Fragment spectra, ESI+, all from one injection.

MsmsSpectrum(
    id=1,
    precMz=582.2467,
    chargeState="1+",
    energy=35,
    peakList=[(435.2645, 100, "C25H33N5O2+•"), (564.2338, 25, "C29H32F2N7OS+ (loss of H2O)"), (453.0934, 24, "C21H15F2N6O2S+"), (507.2686, 11, "C28H33F2N6O+ (loss of CHNOS)"), (324.0162, 9), (306.1120, 9), (274.0485, 8), (350.1570, 5), (309.2524, 2), (179.0328, 2)]
)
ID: Formula only (level 4): C29H33F2N7O2S, [M+H]+. RT = 59.1 min

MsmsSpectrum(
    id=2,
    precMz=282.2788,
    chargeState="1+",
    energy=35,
    peakList=[(265.2530, 100, "C18H33O+ (loss of NH3)"), (247.2314, 97), (149.1333, 10, "C11H17+"), (135.1108, 7), (212.1850, 7), (191.2185, 6), (177.1093, 6), (110.9680, 5), (198.1634, 5), (96.9374, 5)]
)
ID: Ion formula C18H36NO+; adduct and structure open. RT = 91.7 min

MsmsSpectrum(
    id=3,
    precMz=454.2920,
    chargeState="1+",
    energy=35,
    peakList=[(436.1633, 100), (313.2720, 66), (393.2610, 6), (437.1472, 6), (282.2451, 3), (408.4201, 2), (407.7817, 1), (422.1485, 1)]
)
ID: Lipid: LPE 16:0 (C21H44NO7P, [M+H]+). RT = 83.5 min

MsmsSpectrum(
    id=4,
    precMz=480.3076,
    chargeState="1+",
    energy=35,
    peakList=[(463.2950, 100), (462.3048, 55), (339.2908, 54, "C21H39O3+"), (340.3088, 52), (381.3607, 6), (419.2132, 6), (420.3384, 5), (446.9059, 5), (421.4098, 5), (435.2021, 5)]
)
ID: Level 3: LPE 18:1 | C23H46NO7P | [M+H]+. The chain is known only by its carbons and double bonds. RT = 86.3 min

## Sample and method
Listed for the study as a whole: Petroselinum crispum, blank sample
Mass spectrometer: LTQ-FT (Thermo Fisher Scientific)
This injection: treatment: cultivation shelf grown; tissue: root; organism: Petroselinum crispum
Dataset: LC-MS analysis of parsley
